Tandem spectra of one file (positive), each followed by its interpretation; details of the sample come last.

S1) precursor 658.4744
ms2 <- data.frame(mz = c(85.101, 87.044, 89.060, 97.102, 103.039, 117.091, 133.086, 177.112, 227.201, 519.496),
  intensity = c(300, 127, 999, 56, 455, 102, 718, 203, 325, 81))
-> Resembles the [M+NH4]+ spectrum of Polidocanol (CCCCCCCCCCCCOCCOCCOCCOCCOCCOCCOCCOCCOCCO, m/z 600.4681); the precursor differs by +C2H2O2. So [M+NH4]+ of C32H64O12. The link is tentative. It comes off at 10.8 min.
Annotated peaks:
  m/z 85.101 C6H13+
  m/z 87.044 C4H7O2+
  m/z 89.060 C4H9O2+
  m/z 97.102 C7H13+
  m/z 103.039 C4H7O3+
  m/z 117.091 C6H13O2+
  m/z 133.086 C6H13O3+
  m/z 177.112 C8H17O4+
  m/z 227.201 C14H27O2+

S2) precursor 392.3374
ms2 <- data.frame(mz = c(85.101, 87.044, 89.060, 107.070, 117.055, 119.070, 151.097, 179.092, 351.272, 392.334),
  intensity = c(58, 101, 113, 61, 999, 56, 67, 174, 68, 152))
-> Ion C21H46NO5+, likely [M+NH4]+ of C21H42O5; structure open. It comes off at 11.6 min.
Candidates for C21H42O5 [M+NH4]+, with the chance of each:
  CCCCCCCCCCCCCCOCCOCCOCC(=O)OC (in silico) 0.17
  something else 0.83
Annotated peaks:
  m/z 85.101 C6H13+
  m/z 87.044 C4H7O2+
  m/z 107.070 C4H11O3+
  m/z 117.055 C5H9O3+
  m/z 119.070 C5H11O3+
  m/z 151.097 C6H15O4+
  m/z 179.092 C7H15O5+
  m/z 392.334 precursor

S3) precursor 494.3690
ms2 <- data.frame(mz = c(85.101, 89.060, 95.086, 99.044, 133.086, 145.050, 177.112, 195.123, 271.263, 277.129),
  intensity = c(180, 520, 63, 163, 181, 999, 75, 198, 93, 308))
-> Ion C25H52NO8+, likely [M+NH4]+ of C25H48O8; structure open. It comes off at 11.1 min.
Candidates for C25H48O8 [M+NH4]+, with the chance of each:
  CCCCCCCCCCCCCOCCOCCOCCOCCOC(=O)CCC(=O)O (in silico) 0.22
  something else 0.78
Annotated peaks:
  m/z 85.101 C6H13+
  m/z 89.060 C4H9O2+
  m/z 95.086 C7H11+
  m/z 99.044 C5H7O2+
  m/z 133.086 C6H13O3+
  m/z 145.050 C6H9O4+
  m/z 177.112 C8H17O4+
  m/z 195.123 C8H19O5+
  m/z 271.263 C17H35O2+

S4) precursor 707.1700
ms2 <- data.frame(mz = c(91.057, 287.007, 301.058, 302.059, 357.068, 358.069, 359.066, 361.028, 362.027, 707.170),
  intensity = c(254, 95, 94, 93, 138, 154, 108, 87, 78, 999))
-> Not annotated. It comes off at 12.0 min.

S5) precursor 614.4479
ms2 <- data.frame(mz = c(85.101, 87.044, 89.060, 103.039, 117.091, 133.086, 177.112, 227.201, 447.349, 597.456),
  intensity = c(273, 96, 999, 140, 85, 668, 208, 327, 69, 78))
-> Level 3: related to the [M+NH4]+ ion of Polidocanol, CCCCCCCCCCCCOCCOCCOCCOCCOCCOCCOCCOCCOCCO, with +O -H2 (+13.9793 Da). That gives C30H60O11 ([M+NH4]+). The formula is firmer than the structure. It comes off at 10.8 min.
Annotated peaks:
  m/z 85.101 C6H13+
  m/z 87.044 C4H7O2+
  m/z 89.060 C4H9O2+
  m/z 103.039 C4H7O3+
  m/z 117.091 C6H13O2+
  m/z 133.086 C6H13O3+
  m/z 177.112 C8H17O4+
  m/z 227.201 C14H27O2+

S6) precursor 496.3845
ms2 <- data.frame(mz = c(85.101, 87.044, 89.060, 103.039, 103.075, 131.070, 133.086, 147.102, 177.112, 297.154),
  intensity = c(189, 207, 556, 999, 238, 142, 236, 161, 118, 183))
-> Ion C25H54NO8+, likely [M+NH4]+ of C25H50O8; structure open. Likely class: Carboxylic acids and derivatives. It comes off at 11.0 min.
Candidates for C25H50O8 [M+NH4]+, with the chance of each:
  CCCCCCCCCCCCCOCCOCCOCCOCCOCCOCC(=O)O 0.28
  something else 0.72
Annotated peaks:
  m/z 85.101 C6H13+
  m/z 87.044 C4H7O2+
  m/z 89.060 C4H9O2+
  m/z 103.039 C4H7O3+
  m/z 103.075 C5H11O2+
  m/z 131.070 C6H11O3+
  m/z 133.086 C6H13O3+
  m/z 147.102 C7H15O3+
  m/z 177.112 C8H17O4+
  m/z 297.154 C12H25O8+

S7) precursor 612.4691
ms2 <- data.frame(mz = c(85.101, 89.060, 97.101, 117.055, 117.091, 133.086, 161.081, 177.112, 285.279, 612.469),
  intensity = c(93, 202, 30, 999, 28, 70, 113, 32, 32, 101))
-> Ion C31H66NO10+, likely [M+NH4]+ of C31H62O10; structure open. Likely class: Carboxylic acids and derivatives. It comes off at 11.5 min.
Candidates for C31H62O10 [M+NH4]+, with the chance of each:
  CCCCCCCCCCCCCCOCCOCCOCCOCCOCCOCCOCCOCC(=O)OC (in silico) 0.20
  something else 0.80
Annotated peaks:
  m/z 85.101 C6H13+
  m/z 89.060 C4H9O2+
  m/z 117.055 C5H9O3+
  m/z 133.086 C6H13O3+
  m/z 161.081 C7H13O4+
  m/z 612.469 precursor

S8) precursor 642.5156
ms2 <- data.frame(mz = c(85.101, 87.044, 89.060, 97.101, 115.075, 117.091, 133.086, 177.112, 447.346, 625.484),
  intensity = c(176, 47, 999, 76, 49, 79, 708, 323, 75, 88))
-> Level 3: related to the [M+NH4]+ ion of Polidocanol, CCCCCCCCCCCCOCCOCCOCCOCCOCCOCCOCCOCCOCCO, with +C3H6 (+42.0470 Da). That gives C33H68O10 ([M+NH4]+). The link is tentative. It comes off at 11.5 min.
Annotated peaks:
  m/z 85.101 C6H13+
  m/z 87.044 C4H7O2+
  m/z 89.060 C4H9O2+
  m/z 97.101 C7H13+
  m/z 117.091 C6H13O2+
  m/z 133.086 C6H13O3+
  m/z 177.112 C8H17O4+

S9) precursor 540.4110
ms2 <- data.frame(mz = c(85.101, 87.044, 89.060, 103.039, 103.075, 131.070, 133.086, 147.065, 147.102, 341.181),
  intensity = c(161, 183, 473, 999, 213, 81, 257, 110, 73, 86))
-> Ion C27H58NO9+, likely [M+NH4]+ of C27H54O9; structure open. Likely class: Carboxylic acids and derivatives. It comes off at 11.0 min.
Candidates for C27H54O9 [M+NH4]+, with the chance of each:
  CCCCCCCCCCCCCOCCOCCOCCOCCOCCOCCOCC(=O)O 0.13
  something else 0.87
Annotated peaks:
  m/z 85.101 C6H13+
  m/z 87.044 C4H7O2+
  m/z 89.060 C4H9O2+
  m/z 103.039 C4H7O3+
  m/z 103.075 C5H11O2+
  m/z 131.070 C6H11O3+
  m/z 133.086 C6H13O3+
  m/z 147.065 C6H11O4+
  m/z 147.102 C7H15O3+
  m/z 341.181 C14H29O9+

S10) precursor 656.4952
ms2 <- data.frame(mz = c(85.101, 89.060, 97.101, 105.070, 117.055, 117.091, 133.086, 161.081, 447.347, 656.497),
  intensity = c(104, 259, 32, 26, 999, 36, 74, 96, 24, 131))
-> Ion C33H70NO11+, likely [M+NH4]+ of C33H66O11; structure open. It comes off at 11.5 min.
Candidates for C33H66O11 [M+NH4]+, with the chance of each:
  CCCCCCCCCCCCCCOCCOCCOCCOCCOCCOCCOCCOCCOCC(=O)OC (in silico) 0.15
  something else 0.85
Annotated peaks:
  m/z 85.101 C6H13+
  m/z 89.060 C4H9O2+
  m/z 117.055 C5H9O3+
  m/z 133.086 C6H13O3+
  m/z 161.081 C7H13O4+
  m/z 656.497 precursor

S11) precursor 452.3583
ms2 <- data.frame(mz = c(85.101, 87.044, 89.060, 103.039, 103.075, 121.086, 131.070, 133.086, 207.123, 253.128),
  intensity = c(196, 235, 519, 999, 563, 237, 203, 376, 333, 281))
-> Ion C23H50NO7+, likely [M+NH4]+ of C23H46O7; structure open. Likely class: Carboxylic acids and derivatives. It comes off at 11.0 min.
Annotated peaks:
  m/z 85.101 C6H13+
  m/z 87.044 C4H7O2+
  m/z 89.060 C4H9O2+
  m/z 103.039 C4H7O3+
  m/z 103.075 C5H11O2+
  m/z 121.086 C5H13O3+
  m/z 131.070 C6H11O3+
  m/z 133.086 C6H13O3+
  m/z 207.123 C9H19O5+
  m/z 253.128 C10H21O7+

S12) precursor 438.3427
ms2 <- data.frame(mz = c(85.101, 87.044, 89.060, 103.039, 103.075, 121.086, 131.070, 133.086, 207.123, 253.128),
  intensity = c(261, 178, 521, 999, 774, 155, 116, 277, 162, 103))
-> Ion C22H48NO7+, likely [M+NH4]+ of C22H44O7; structure open. It comes off at 10.8 min.
Candidates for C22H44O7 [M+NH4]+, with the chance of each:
  3,6,9,12,15-Pentaoxaheptacosanoicacid, CCCCCCCCCCCCOCCOCCOCCOCCOCC(=O)O 0.49
  something else 0.51
Annotated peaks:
  m/z 85.101 C6H13+
  m/z 87.044 C4H7O2+
  m/z 89.060 C4H9O2+
  m/z 103.039 C4H7O3+
  m/z 103.075 C5H11O2+
  m/z 121.086 C5H13O3+
  m/z 131.070 C6H11O3+
  m/z 133.086 C6H13O3+
  m/z 207.123 C9H19O5+
  m/z 253.128 C10H21O7+

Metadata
Source given for the study: environmental samples
Instrument: Q Exactive
Extract: solid-phase extraction (PPL)
Setting: coral reef, Moorea
Material: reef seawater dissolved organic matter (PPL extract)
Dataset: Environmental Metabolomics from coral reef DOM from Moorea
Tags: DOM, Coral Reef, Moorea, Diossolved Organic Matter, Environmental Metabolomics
